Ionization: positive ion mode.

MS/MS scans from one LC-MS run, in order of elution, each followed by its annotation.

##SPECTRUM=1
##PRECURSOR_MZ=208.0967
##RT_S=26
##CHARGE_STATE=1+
mass = 80.9480 | relInt = 7;
mass = 82.9449 | relInt = 6;
mass = 84.9597 | relInt = 11;
mass = 94.0651 | relInt = 18 | assignment = C6H8N+ (C5H6O3 lost);
mass = 102.9702 | relInt = 4;
mass = 120.0442 | relInt = 4 | assignment = C7H6NO+ (C4H8O2 lost);
mass = 136.0757 | relInt = 8 | assignment = C8H10NO+ (C3H4O2 lost);
mass = 140.0682 | relInt = 3;
mass = 143.9965 | relInt = 3;
mass = 146.0601 | relInt = 15 | assignment = C9H8NO+ (C2H6O2 lost);
mass = 149.0591 | relInt = 3 | assignment = C9H9O2+ (C2H5NO lost);
mass = 150.0548 | relInt = 13 | assignment = C8H8NO2+ (C3H6O lost);
mass = 174.0547 | relInt = 6 | assignment = C10H8NO2+ (CH6O lost);
mass = 179.0226 | relInt = 2;
mass = 184.9688 | relInt = 3;
mass = 192.0655 | relInt = 11 | assignment = C10H10NO3+ (CH4 lost);
mass = 193.0732 | relInt = 10 | assignment = C10H11NO3+•;
mass = 208.0968 | relInt = 100 | assignment = precursor
Annotation: Composition C11H14NO3+; not identified further.

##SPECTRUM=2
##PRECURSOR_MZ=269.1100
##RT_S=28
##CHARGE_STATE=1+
mass = 140.0680 | relInt = 19 | assignment = C5H11NNaO2+ (C5H7NO3 lost);
mass = 152.0318 | relInt = 30 | assignment = C5H7NNaO3+ (C5H11NO2 lost);
mass = 210.0500 | relInt = 100;
mass = 211.0543 | relInt = 21;
mass = 222.0439 | relInt = 9;
mass = 222.1131 | relInt = 4;
mass = 251.1008 | relInt = 8 | assignment = C10H16N2NaO4+ (H2O lost);
mass = 269.1110 | relInt = 26 | assignment = precursor
Annotation: Likely formula C10H18N2O5 ([M+Na]+, ion C10H18N2NaO5+). Class: Carboxylic acids and derivatives.
Candidates for C10H18N2O5 [M+Na]+, with the chance of each: gamma-glutamylvaline, CC(C)C(NC(=O)CCC(N)C(=O)O)C(=O)O: 11%; 2-amino-5-[[(1S)-1-carboxybutyl]amino]-5-oxopentanoic acid, CCCC(NC(=O)CCC(N)C(=O)O)C(=O)O: 4%; other: 85%

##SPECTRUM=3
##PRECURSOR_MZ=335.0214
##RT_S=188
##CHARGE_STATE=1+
mass = 255.0649 | relInt = 100 | assignment = C15H11O4+ (SO3 lost);
mass = 256.0680 | relInt = 10;
mass = 335.0221 | relInt = 10 | assignment = precursor
Annotation: Likely formula C15H10O7S ([M+H]+, ion C15H11O7S+).
Candidates for C15H10O7S [M+H]+, with the chance of each: Daidzein 4'-sulfate, O=c1c(-c2ccc(OS(=O)(=O)O)cc2)coc2cc(O)ccc12: 19%; [3-(4-hydroxyphenyl)-4-oxochromen-7-yl] hydrogen sulfate, O=c1c(-c2ccc(O)cc2)coc2cc(OS(=O)(=O)O)ccc12: 6%; other: 75%

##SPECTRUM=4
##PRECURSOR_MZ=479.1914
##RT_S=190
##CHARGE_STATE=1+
mass = 57.0547 | relInt = 5;
mass = 107.0491 | relInt = 100 | assignment = C7H7O+;
mass = 107.8872 | relInt = 6;
mass = 121.0649 | relInt = 12 | assignment = C8H9O+;
mass = 126.0578 | relInt = 5;
mass = 133.0651 | relInt = 29 | assignment = C9H9O+;
mass = 147.0810 | relInt = 19 | assignment = C10H11O+;
mass = 150.8526 | relInt = 5;
mass = 159.0808 | relInt = 12 | assignment = C11H11O+;
mass = 173.0967 | relInt = 7 | assignment = C12H13O+;
mass = 267.1382 | relInt = 55 | assignment = C18H19O2+;
mass = 268.1407 | relInt = 10;
mass = 343.9802 | relInt = 6;
mass = 353.4005 | relInt = 5
Annotation: Likely formula C24H30O10 ([M+H]+, ion C24H31O10+). Class: Lignan glycosides.
Candidates for C24H30O10 [M+H]+, with the chance of each: Enterodiol glucuronide, O=C(O)C1OC(Oc2cccc(CC(CO)C(CO)Cc3cccc(O)c3)c2)C(O)C(O)C1O: 11%; other: 89%

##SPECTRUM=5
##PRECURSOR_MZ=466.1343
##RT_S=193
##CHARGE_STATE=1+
mass = 85.0285 | relInt = 11 | assignment = C4H5O2+;
mass = 107.0494 | relInt = 6 | assignment = C7H7O+;
mass = 113.0232 | relInt = 6 | assignment = C5H5O3+;
mass = 123.0440 | relInt = 13 | assignment = C7H7O2+;
mass = 131.0339 | relInt = 5 | assignment = C5H7O4+;
mass = 141.0183 | relInt = 7 | assignment = C6H5O4+;
mass = 159.0282 | relInt = 6 | assignment = C6H7O5+;
mass = 179.0337 | relInt = 9 | assignment = C9H7O4+;
mass = 255.0661 | relInt = 6 | assignment = C15H11O4+;
mass = 273.0754 | relInt = 100 | assignment = C15H13O5+ (C6H11NO6 lost);
mass = 274.0789 | relInt = 8
Annotation: Likely formula C21H20O11 ([M+NH4]+, ion C21H24NO11+).

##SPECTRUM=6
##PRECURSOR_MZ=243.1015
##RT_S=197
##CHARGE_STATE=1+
mass = 83.0214 | relInt = 4;
mass = 102.0914 | relInt = 5;
mass = 105.0700 | relInt = 6 | assignment = C8H9+ (C7H6O3 lost);
mass = 107.0490 | relInt = 69 | assignment = C7H7O+ (C8H8O2 lost);
mass = 123.0439 | relInt = 98 | assignment = C7H7O2+ (C8H8O lost);
mass = 133.0648 | relInt = 100 | assignment = C9H9O+ (C6H6O2 lost)
Annotation: Composition C15H15O3+; not identified further. Class: Isoflavonoids.

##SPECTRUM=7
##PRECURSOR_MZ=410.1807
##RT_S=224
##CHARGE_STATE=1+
mass = 189.1273 | relInt = 5 | assignment = C13H17O+;
mass = 217.1227 | relInt = 7 | assignment = C14H17O2+ (C6H11NO6 lost);
mass = 218.1177 | relInt = 33 | assignment = C13H16NO2+ (C7H12O6 lost);
mass = 219.1219 | relInt = 7;
mass = 234.1487 | relInt = 100 | assignment = C14H20NO2+ (C6H8O6 lost);
mass = 235.1516 | relInt = 5;
mass = 410.1804 | relInt = 23 | assignment = precursor
Annotation: Ion formula probably C20H28NO8+.

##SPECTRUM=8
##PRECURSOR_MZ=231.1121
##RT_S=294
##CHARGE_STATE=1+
mass = 56.0868 | relInt = 4;
mass = 144.0812 | relInt = 5 | assignment = C10H10N+ (C3H5NO2 lost);
mass = 148.0756 | relInt = 18 | assignment = C9H10NO+ (C4H5NO lost);
mass = 148.0867 | relInt = 5;
mass = 162.0908 | relInt = 7 | assignment = C10H12NO+ (C3H3NO lost);
mass = 188.1069 | relInt = 6 | assignment = C12H14NO+ (HNCO lost);
mass = 189.1017 | relInt = 28 | assignment = C11H13N2O+ (C2H2O lost);
mass = 203.1184 | relInt = 9 | assignment = C12H15N2O+ (CO lost);
mass = 208.9546 | relInt = 5;
mass = 231.1121 | relInt = 100 | assignment = precursor
Annotation: Composition C13H15N2O2+; not identified further.

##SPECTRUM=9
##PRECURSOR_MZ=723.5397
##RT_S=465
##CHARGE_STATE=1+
mass = 86.0964 | relInt = 34 | assignment = C5H12N+;
mass = 146.9820 | relInt = 34 | assignment = C2H5NaO4P+;
mass = 184.0732 | relInt = 35;
mass = 373.2112 | relInt = 100;
mass = 374.2137 | relInt = 16;
mass = 540.4743 | relInt = 50 | assignment = C34H63NNaO2+ (C5H14NO4P lost);
mass = 541.4775 | relInt = 9;
mass = 664.4692 | relInt = 24 | assignment = C36H68NNaO6P+ (C3H9N lost);
mass = 665.4744 | relInt = 4;
mass = 723.5360 | relInt = 5 | assignment = precursor
Annotation: Likely formula C39H77N2O6P ([M+Na]+, ion C39H77N2NaO6P+). Class: Sphingolipids.

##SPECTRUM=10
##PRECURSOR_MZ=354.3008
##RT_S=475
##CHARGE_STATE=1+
mass = 70.0654 | relInt = 56 | assignment = C4H8N+;
mass = 82.9452 | relInt = 4;
mass = 103.0754 | relInt = 19 | assignment = C5H11O2+;
mass = 116.0706 | relInt = 100 | assignment = C5H10NO2+;
mass = 308.9003 | relInt = 22;
mass = 354.3018 | relInt = 10 | assignment = precursor
Annotation: Composition C21H40NO3+; not identified further. Class: Carboxylic acids and derivatives.

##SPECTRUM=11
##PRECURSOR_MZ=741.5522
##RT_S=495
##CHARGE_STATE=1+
mass = 57.0704 | relInt = 8 | assignment = C4H9+;
mass = 71.0734 | relInt = 9;
mass = 71.0859 | relInt = 8 | assignment = C5H11+;
mass = 85.1009 | relInt = 8 | assignment = C6H13+;
mass = 86.0965 | relInt = 100 | assignment = C5H12N+;
mass = 87.0997 | relInt = 6;
mass = 146.9813 | relInt = 47 | assignment = C2H5NaO4P+;
mass = 184.0738 | relInt = 35;
mass = 264.2683 | relInt = 10 | assignment = C18H34N+;
mass = 265.9524 | relInt = 6;
mass = 289.2508 | relInt = 6 | assignment = C18H34NaO+;
mass = 402.4929 | relInt = 6;
mass = 434.1900 | relInt = 7;
mass = 558.4864 | relInt = 93;
mass = 559.4902 | relInt = 20;
mass = 682.4777 | relInt = 51 | assignment = C36H70NNaO7P+ (C3H9N lost);
mass = 683.4849 | relInt = 21;
mass = 741.5510 | relInt = 8 | assignment = precursor
Annotation: Likely formula C39H79N2O7P ([M+Na]+, ion C39H79N2NaO7P+). Class: Sphingolipids.

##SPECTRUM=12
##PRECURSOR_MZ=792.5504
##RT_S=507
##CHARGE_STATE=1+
mass = 86.0964 | relInt = 14 | assignment = C5H12N+;
mass = 184.0733 | relInt = 100 | assignment = C5H15NO4P+;
mass = 185.0767 | relInt = 11;
mass = 186.0779 | relInt = 5
Annotation: Ion formula probably C45H79NO8P+.

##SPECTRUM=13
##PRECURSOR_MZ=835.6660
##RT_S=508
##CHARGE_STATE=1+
mass = 71.0733 | relInt = 7;
mass = 81.0699 | relInt = 7 | assignment = C6H9+;
mass = 86.0965 | relInt = 89 | assignment = C5H12N+;
mass = 146.9817 | relInt = 100 | assignment = C2H5NaO4P+;
mass = 184.0732 | relInt = 75;
mass = 652.6023 | relInt = 39;
mass = 776.5904 | relInt = 18 | assignment = C44H84NNaO6P+ (C3H9N lost);
mass = 835.6643 | relInt = 4 | assignment = precursor
Annotation: Likely formula C47H93N2O6P ([M+Na]+, ion C47H93N2NaO6P+). Class: Sphingolipids.

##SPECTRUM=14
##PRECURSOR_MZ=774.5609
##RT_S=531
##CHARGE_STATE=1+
mass = 86.0965 | relInt = 20 | assignment = C5H12N+;
mass = 146.9817 | relInt = 11;
mass = 184.0733 | relInt = 100 | assignment = C5H15NO4P+
Annotation: Composition C42H81NO9P+; not identified further. Class: Glycerophospholipids.

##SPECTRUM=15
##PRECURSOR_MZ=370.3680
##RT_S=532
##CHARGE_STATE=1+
mass = 60.0814 | relInt = 4 | assignment = C3H10N+;
mass = 91.0573 | relInt = 4;
mass = 311.2939 | relInt = 100 | assignment = C20H39O2+ (C3H9N lost);
mass = 312.2964 | relInt = 14;
mass = 370.3692 | relInt = 42 | assignment = precursor
Annotation: Composition C23H48NO2+; not identified further.

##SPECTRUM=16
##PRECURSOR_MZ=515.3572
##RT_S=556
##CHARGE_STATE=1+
mass = 71.0494 | relInt = 53 | assignment = C4H7O+ from *C(=O)CCC;
mass = 85.1012 | relInt = 21 | assignment = C6H13+ from *CCCCCC;
mass = 89.0597 | relInt = 14;
mass = 129.0181 | relInt = 100 | assignment = C5H5O4+;
mass = 139.0025 | relInt = 17;
mass = 157.0131 | relInt = 43 | assignment = C6H5O5+;
mass = 213.1120 | relInt = 41 | assignment = C11H17O4+;
mass = 245.0652 | relInt = 9 | assignment = C10H13O7+;
mass = 315.2161 | relInt = 7 | assignment = C17H31O5+;
mass = 447.3472 | relInt = 4
Annotation: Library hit: Butyryl trihexyl citrate; C28H50O8; [M+H]+; CCCCCCOC(=O)CC(CC(=O)OCCCCCC)(OC(=O)CCC)C(=O)OCCCCCC.

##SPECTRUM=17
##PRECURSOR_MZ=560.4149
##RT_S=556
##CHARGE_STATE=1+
mass = 71.0494 | relInt = 54 | assignment = C4H7O+;
mass = 85.1013 | relInt = 32 | assignment = C6H13+;
mass = 89.0596 | relInt = 16;
mass = 129.0182 | relInt = 100 | assignment = C5H5O4+;
mass = 139.0024 | relInt = 18;
mass = 157.0133 | relInt = 54 | assignment = C6H5O5+;
mass = 213.1124 | relInt = 47 | assignment = C11H17O4+;
mass = 241.1069 | relInt = 7 | assignment = C12H17O5+;
mass = 245.0655 | relInt = 19 | assignment = C10H13O7+;
mass = 315.2159 | relInt = 22 | assignment = C17H31O5+;
mass = 329.1600 | relInt = 5;
mass = 492.4042 | relInt = 4
Annotation: Likely formula C30H54O8 ([M+NH4]+, ion C30H58NO8+). Class: Carboxylic acids and derivatives.
Candidates for C30H54O8 [M+NH4]+, with the chance of each: CCCCCCCCOC(=O)CC(CC(=O)OCCCCCC)(OC(=O)CCC)C(=O)OCCCCCC (in silico): 13%; CCCCCCCCOC(=O)C(CC(=O)OCCCCCC)(CC(=O)OCCCCCC)OC(=O)CCC (in silico): 4%; other: 83%
